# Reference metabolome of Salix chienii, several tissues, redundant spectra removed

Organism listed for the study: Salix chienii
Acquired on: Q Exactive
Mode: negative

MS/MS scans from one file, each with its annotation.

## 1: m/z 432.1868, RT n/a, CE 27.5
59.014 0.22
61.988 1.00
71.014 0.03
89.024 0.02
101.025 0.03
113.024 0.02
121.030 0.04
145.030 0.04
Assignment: Best ion formula, uncertain: C19H30NO10-.
Peaks: 59.014 C2H3O2-

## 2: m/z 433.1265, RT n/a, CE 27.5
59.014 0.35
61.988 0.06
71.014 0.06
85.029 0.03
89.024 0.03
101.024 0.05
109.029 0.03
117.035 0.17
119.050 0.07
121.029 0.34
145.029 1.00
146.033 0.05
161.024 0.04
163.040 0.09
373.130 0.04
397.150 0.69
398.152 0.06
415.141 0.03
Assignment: Ion C19H26ClO9-, likely [M+Cl]- of C19H26O9; structure open.
Peaks: 59.014 C2H3O2- | 71.014 C3H3O2- | 101.024 C4H5O3- | 117.035 C8H5O- | 119.050 C8H7O- | 121.029 C7H5O2- | 145.029 C9H5O2- | 161.024 C9H5O3- | 163.040 C9H7O3- | 397.150 C19H25O9-

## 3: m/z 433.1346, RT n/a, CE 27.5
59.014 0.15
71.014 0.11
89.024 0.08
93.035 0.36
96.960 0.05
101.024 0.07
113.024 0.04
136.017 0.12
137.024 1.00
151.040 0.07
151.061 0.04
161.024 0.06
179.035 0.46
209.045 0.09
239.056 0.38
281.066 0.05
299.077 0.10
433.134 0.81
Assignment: The ion is C18H25O12-.
Peaks: 59.014 C2H3O2- | 71.014 C3H3O2- | 89.024 C3H5O3- | 93.035 C6H5O- | 101.024 C4H5O3- | 113.024 C5H5O3- | 136.017 C7H4O3-• | 137.024 C7H5O3- | 151.040 C8H7O3- | 151.061 C5H11O5- | 161.024 C9H5O3- | 179.035 C9H7O4- | 209.045 C10H9O5- | 239.056 C11H11O6- | 281.066 C13H13O7- | 299.077 C13H15O8- | 433.134 C18H25O12- precursor

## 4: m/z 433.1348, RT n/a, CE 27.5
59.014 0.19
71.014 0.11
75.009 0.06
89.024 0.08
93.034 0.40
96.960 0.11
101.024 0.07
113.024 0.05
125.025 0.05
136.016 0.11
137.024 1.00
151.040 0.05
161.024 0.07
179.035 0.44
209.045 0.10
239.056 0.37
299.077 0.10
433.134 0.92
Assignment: The ion is C18H25O12-.
Peaks: 59.014 C2H3O2- | 71.014 C3H3O2- | 75.009 C2H3O3- | 89.024 C3H5O3- | 93.034 C6H5O- | 101.024 C4H5O3- | 113.024 C5H5O3- | 125.025 C6H5O3- | 136.016 C7H4O3-• | 137.024 C7H5O3- | 151.040 C8H7O3- | 161.024 C9H5O3- | 179.035 C9H7O4- | 209.045 C10H9O5- | 239.056 C11H11O6- | 299.077 C13H15O8- | 433.134 C18H25O12- precursor

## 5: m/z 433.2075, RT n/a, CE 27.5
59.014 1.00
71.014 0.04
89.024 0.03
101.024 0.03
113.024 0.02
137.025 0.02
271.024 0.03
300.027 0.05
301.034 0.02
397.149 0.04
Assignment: The ion is C20H33O10-.
Peaks: 59.014 C2H3O2- | 71.014 C3H3O2-

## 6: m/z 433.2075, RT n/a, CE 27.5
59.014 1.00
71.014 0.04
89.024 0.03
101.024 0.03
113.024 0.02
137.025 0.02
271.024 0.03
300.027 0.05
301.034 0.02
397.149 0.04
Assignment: The ion is C20H33O10-.
Peaks: 59.014 C2H3O2- | 71.014 C3H3O2-

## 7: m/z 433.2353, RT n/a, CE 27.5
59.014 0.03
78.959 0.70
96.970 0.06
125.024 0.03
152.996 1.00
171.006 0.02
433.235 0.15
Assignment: Ion C21H38O7P-, likely [M-H]- of C21H39O7P; structure open. Class: Glycerophospholipids.
Peaks: 78.959 O3P- | 96.970 H2O4P- | 152.996 C3H6O5P- | 433.235 C21H38O7P- precursor

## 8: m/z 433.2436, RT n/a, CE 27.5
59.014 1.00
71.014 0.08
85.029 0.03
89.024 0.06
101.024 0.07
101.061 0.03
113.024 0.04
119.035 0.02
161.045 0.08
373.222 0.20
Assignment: The ion is C21H37O9-.
Peaks: 59.014 C2H3O2- | 71.014 C3H3O2- | 89.024 C3H5O3- | 101.024 C4H5O3- | 161.045 C6H9O5- | 373.222 C19H33O7-

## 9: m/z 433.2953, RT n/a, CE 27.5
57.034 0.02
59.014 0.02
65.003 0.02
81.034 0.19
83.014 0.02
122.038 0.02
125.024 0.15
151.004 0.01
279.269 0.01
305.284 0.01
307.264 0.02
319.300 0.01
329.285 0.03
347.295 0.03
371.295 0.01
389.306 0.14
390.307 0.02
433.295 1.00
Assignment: Ion C26H41O5-, likely [M-H]- of C26H42O5; structure open.
Ranked candidates for C26H42O5 [M-H]-: CCCCCC(=O)CCCCCCCCCCCCCC(=O)c1c(O)cc(O)cc1O (in silico) (0.08) | CCCCCCCCCCCCCCCCCC1(O)CC(=O)c2c(O)cc(O)cc2O1 (in silico) (0.06) | something else (0.86)
Peaks: 57.034 C3H5O- | 59.014 C2H3O2- | 65.003 C4HO- | 81.034 C5H5O- | 83.014 C4H3O2- | 125.024 C6H5O3- | 279.269 C19H35O- | 307.264 C20H35O2- | 319.300 C22H39O- | 329.285 C23H37O- | 347.295 C23H39O2- | 371.295 C25H39O2- | 389.306 C25H41O3- | 433.295 C26H41O5- precursor

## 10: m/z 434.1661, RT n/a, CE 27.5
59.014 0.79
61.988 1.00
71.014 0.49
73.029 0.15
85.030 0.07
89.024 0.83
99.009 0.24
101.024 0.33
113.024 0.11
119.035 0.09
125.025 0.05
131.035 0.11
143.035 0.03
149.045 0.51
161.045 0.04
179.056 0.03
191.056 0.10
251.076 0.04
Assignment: Best ion formula, uncertain: C18H28NO11-.
Peaks: 59.014 C2H3O2- | 71.014 C3H3O2- | 73.029 C3H5O2- | 85.030 C4H5O2- | 89.024 C3H5O3- | 99.009 C4H3O3- | 101.024 C4H5O3- | 113.024 C5H5O3- | 119.035 C4H7O4- | 125.025 C6H5O3- | 131.035 C5H7O4- | 149.045 C5H9O5- | 191.056 C7H11O6-

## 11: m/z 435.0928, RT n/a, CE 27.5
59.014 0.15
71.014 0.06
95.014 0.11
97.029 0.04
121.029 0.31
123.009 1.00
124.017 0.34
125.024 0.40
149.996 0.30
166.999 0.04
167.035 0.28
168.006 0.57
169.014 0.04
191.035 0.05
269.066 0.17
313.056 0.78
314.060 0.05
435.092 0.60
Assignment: Ion C20H19O11-, likely [M-H]- of C20H20O11; structure open.
Peaks: 59.014 C2H3O2- | 71.014 C3H3O2- | 95.014 C5H3O2- | 121.029 C7H5O2- | 124.017 C6H4O3-• | 125.024 C6H5O3- | 167.035 C8H7O4- | 168.006 C7H4O5-• | 169.014 C7H5O5- | 191.035 C10H7O4- | 269.066 C12H13O7- | 313.056 C13H13O9- | 435.092 C20H19O11- precursor

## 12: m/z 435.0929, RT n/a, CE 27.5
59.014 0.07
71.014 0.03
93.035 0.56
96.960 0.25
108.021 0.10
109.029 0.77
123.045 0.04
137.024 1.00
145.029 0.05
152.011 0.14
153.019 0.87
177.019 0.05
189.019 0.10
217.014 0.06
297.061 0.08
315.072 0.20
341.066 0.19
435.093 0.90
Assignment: Ion C20H19O11-, likely [M-H]- of C20H20O11; structure open. Class: Benzene and substituted derivatives.
Peaks: 59.014 C2H3O2- | 93.035 C6H5O- | 108.021 C6H4O2-• | 109.029 C6H5O2- | 137.024 C7H5O3- | 145.029 C9H5O2- | 152.011 C7H4O4-• | 153.019 C7H5O4- | 177.019 C9H5O4- | 297.061 C13H13O8- | 315.072 C13H15O9- | 341.066 C18H13O7- | 435.093 C20H19O11- precursor

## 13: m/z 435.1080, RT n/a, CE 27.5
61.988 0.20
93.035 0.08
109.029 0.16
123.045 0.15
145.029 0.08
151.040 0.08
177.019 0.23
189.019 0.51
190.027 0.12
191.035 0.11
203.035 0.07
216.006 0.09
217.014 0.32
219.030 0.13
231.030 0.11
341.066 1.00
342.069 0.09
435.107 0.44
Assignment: The ion is C24H19O8-.
Peaks: 93.035 C6H5O- | 109.029 C6H5O2- | 123.045 C7H7O2- | 145.029 C9H5O2- | 151.040 C8H7O3- | 177.019 C9H5O4- | 190.027 C10H6O4-• | 191.035 C10H7O4- | 203.035 C11H7O4- | 219.030 C11H7O5- | 231.030 C12H7O5- | 341.066 C18H13O7- | 435.107 C24H19O8- precursor

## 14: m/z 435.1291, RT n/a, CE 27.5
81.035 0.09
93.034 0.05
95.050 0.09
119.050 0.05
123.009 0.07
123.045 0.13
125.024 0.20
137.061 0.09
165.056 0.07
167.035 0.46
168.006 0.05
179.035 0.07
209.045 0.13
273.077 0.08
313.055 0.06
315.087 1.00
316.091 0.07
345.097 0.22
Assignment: Level 2: Nothofagin | C21H24O10 | [M-H]- | O=C(CCc1ccc(O)cc1)c1c(O)cc(O)c(C2OC(CO)C(O)C(O)C2O)c1O Stereochemistry is not determined.
Peaks: 81.035 C5H5O- | 93.034 C6H5O- | 95.050 C6H7O- | 119.050 C8H7O- | 123.045 C7H7O2- | 125.024 C6H5O3- | 137.061 C8H9O2- | 165.056 C9H9O3- | 167.035 C8H7O4- | 179.035 C9H7O4- | 209.045 C10H9O5- | 273.077 C15H13O5- | 315.087 C17H15O6- | 345.097 C18H17O7-

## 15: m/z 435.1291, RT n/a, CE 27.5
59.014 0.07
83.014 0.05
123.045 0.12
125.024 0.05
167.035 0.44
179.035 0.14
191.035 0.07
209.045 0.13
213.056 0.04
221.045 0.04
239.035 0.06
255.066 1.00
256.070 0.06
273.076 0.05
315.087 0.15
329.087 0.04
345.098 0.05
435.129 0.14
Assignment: Ion C21H23O10-, likely [M-H]- of C21H24O10; structure open.
Ranked candidates for C21H24O10 [M-H]-: Trilobatin, O=C(CCc1ccc(O)cc1)c1c(O)cc(OC2OC(CO)C(O)C(O)C2O)cc1O (0.17) | Phloridzin, O=C(CCc1ccc(O)cc1)c1c(O)cc(O)cc1OC1OC(CO)C(O)C(O)C1O (0.08) | Nothofagin, O=C(CCc1ccc(O)cc1)c1c(O)cc(O)c(C2OC(CO)C(O)C(O)C2O)c1O (0.03) | something else (0.72)
Peaks: 59.014 C2H3O2- | 83.014 C4H3O2- | 123.045 C7H7O2- | 125.024 C6H5O3- | 167.035 C8H7O4- | 179.035 C9H7O4- | 191.035 C10H7O4- | 209.045 C10H9O5- | 213.056 C13H9O3- | 221.045 C11H9O5- | 255.066 C15H11O4- | 273.076 C15H13O5- | 315.087 C17H15O6- | 329.087 C14H17O9- | 345.098 C18H17O7- | 435.129 C21H23O10- precursor

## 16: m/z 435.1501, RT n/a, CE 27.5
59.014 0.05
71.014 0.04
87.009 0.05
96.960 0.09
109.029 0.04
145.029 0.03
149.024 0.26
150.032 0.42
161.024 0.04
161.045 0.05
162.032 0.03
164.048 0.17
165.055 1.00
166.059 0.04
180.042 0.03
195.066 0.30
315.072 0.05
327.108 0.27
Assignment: The ion is C18H27O12-.
Ranked candidates for C16H24O10 [M+CH3COO]-: COc1cc(C(O)C(O)CO)ccc1OC1OC(CO)C(O)C(O)C1O (0.18) | Guaiacylglycerol 2-glucoside, COc1cc(C(O)C(CO)OC2OC(CO)C(O)C(O)C2O)ccc1O (0.08) | something else (0.74)
Peaks: 59.014 C2H3O2- | 71.014 C3H3O2- | 87.009 C3H3O3- | 149.024 C8H5O3- | 150.032 C8H6O3-• | 161.045 C6H9O5- | 164.048 C9H8O3-• | 165.055 C9H9O3- | 195.066 C10H11O4- | 315.072 C13H15O9- | 327.108 C15H19O8-

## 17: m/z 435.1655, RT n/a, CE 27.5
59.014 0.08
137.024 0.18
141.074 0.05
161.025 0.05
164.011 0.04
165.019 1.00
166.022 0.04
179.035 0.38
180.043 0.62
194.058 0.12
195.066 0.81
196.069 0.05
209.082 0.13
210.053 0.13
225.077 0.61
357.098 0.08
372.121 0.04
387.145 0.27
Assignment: Ion C22H27O9-, likely [M-H]- of C22H28O9; structure open.
Ranked candidates for C22H28O9 [M-H]-: COc1cc(C(O)C(CO)Oc2c(OC)cc(C=CCO)cc2OC)cc(OC)c1O (0.43) | something else (0.57)
Peaks: 59.014 C2H3O2- | 137.024 C7H5O3- | 161.025 C9H5O3- | 165.019 C8H5O4- | 179.035 C9H7O4- | 180.043 C9H8O4-• | 194.058 C10H10O4-• | 195.066 C10H11O4- | 209.082 C11H13O4- | 210.053 C10H10O5-• | 225.077 C11H13O5- | 357.098 C19H17O7- | 387.145 C21H23O7-

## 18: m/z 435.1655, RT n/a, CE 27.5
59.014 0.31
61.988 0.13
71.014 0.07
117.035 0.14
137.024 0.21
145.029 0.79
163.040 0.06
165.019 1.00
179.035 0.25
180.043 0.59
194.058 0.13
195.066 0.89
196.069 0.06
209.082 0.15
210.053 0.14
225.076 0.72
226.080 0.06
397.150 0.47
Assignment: The ion is C22H27O9-.
Peaks: 59.014 C2H3O2- | 71.014 C3H3O2- | 117.035 C8H5O- | 137.024 C7H5O3- | 145.029 C9H5O2- | 163.040 C9H7O3- | 165.019 C8H5O4- | 179.035 C9H7O4- | 180.043 C9H8O4-• | 194.058 C10H10O4-• | 195.066 C10H11O4- | 209.082 C11H13O4- | 210.053 C10H10O5-• | 225.076 C11H13O5- | 397.150 C19H25O9-

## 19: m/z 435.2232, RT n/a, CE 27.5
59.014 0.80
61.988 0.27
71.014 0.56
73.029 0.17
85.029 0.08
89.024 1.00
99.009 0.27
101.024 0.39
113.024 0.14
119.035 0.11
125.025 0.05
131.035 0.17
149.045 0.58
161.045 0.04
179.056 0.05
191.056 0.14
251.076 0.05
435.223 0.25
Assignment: The ion is C20H35O10-.
Peaks: 59.014 C2H3O2- | 71.014 C3H3O2- | 73.029 C3H5O2- | 85.029 C4H5O2- | 89.024 C3H5O3- | 99.009 C4H3O3- | 101.024 C4H5O3- | 113.024 C5H5O3- | 119.035 C4H7O4- | 125.025 C6H5O3- | 131.035 C5H7O4- | 149.045 C5H9O5- | 179.056 C6H11O6- | 191.056 C7H11O6- | 435.223 C20H35O10- precursor

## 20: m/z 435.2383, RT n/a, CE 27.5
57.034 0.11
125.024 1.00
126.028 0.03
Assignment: The ion is C24H35O7-.
Peaks: 57.034 C3H5O- | 125.024 C6H5O3-

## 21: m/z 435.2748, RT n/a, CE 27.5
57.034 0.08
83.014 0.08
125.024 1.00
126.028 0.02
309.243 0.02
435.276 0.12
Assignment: The ion is C25H39O6-.
Peaks: 57.034 C3H5O- | 83.014 C4H3O2- | 125.024 C6H5O3- | 435.276 C25H39O6- precursor

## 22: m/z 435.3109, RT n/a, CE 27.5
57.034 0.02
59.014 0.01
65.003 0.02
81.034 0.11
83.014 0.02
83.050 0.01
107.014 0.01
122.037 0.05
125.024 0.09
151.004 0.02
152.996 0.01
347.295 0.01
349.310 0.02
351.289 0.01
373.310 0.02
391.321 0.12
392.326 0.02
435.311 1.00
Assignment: Ion C26H43O5-, likely [M-H]- of C26H44O5; structure open. Class: Fatty Acyls.
Ranked candidates for C26H44O5 [M-H]-: 1-(2,4,6-trihydroxyphenyl)-15-hydroxy-1-eicosanone, CCCCCC(O)CCCCCCCCCCCCCC(=O)c1c(O)cc(O)cc1O (0.30) | CCCCC(O)CCCCCCCCCCCCCCC(=O)c1c(O)cc(O)cc1O (in silico) (0.04) | something else (0.66)
Peaks: 57.034 C3H5O- | 59.014 C2H3O2- | 65.003 C4HO- | 81.034 C5H5O- | 83.014 C4H3O2- | 83.050 C5H7O- | 122.037 C7H6O2-• | 125.024 C6H5O3- | 347.295 C23H39O2- | 373.310 C25H41O2- | 391.321 C25H43O3- | 435.311 C26H43O5- precursor

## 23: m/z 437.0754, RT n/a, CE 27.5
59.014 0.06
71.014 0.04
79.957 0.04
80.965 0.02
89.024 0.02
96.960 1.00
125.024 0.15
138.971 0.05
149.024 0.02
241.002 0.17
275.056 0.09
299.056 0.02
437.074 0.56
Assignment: Ion C16H21O12S-, likely [M-H]- of C16H22O12S; structure open.
Peaks: 59.014 C2H3O2- | 71.014 C3H3O2- | 96.960 HO4S- | 125.024 C6H5O3- | 138.971 C2H3O5S- | 241.002 C6H9O8S- | 275.056 C14H11O6- | 437.074 C16H21O12S- precursor

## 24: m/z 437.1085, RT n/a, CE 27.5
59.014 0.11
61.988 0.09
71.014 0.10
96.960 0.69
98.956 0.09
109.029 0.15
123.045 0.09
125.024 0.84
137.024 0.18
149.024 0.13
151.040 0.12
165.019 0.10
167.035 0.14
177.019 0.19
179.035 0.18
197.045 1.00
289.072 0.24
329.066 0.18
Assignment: Ion C20H21O11-, likely [M-H]- of C20H22O11; structure open.
Peaks: 59.014 C2H3O2- | 71.014 C3H3O2- | 109.029 C6H5O2- | 123.045 C7H7O2- | 125.024 C6H5O3- | 137.024 C7H5O3- | 149.024 C8H5O3- | 151.040 C8H7O3- | 165.019 C8H5O4- | 167.035 C8H7O4- | 177.019 C9H5O4- | 179.035 C9H7O4- | 197.045 C9H9O5- | 289.072 C15H13O6- | 329.066 C17H13O7-

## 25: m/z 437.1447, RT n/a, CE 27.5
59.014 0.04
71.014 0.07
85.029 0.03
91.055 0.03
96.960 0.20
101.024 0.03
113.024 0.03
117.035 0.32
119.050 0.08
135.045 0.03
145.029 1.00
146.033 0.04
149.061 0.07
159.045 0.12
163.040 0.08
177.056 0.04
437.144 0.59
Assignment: No confident match or formula.

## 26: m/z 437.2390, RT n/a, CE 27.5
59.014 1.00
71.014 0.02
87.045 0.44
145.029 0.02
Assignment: Level 4: C20H37O10-.
Peaks: 59.014 C2H3O2- | 87.045 C4H7O2-

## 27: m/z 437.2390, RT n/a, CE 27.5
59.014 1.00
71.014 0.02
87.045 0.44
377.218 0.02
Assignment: Formula only (level 4): ion C20H37O10-; adduct uncertain.
Peaks: 59.014 C2H3O2- | 87.045 C4H7O2-

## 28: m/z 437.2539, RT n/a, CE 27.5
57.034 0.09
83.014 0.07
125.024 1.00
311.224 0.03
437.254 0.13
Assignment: Ion C24H37O7-, likely [M-H]- of C24H38O7; structure open.
Peaks: 57.034 C3H5O- | 83.014 C4H3O2- | 125.024 C6H5O3- | 437.254 C24H37O7- precursor

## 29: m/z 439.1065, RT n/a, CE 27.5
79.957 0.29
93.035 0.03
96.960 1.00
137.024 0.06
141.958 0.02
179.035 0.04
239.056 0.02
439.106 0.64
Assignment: Ion C20H23O9S-, likely [M-H]- of C20H24O9S; structure open.
Ranked candidates for C20H24O9S [M-H]-: COc1cc(CC2COC(c3ccc(O)c(OC)c3)C2COS(=O)(=O)O)ccc1O (in silico) (0.13) | COc1cc(C2c3cc(O)c(OC)cc3CC(CO)C2COS(=O)(=O)O)ccc1O (0.05) | something else (0.82)
Peaks: 96.960 HO4S- | 137.024 C7H5O3- | 179.035 C9H7O4- | 439.106 C20H23O9S- precursor
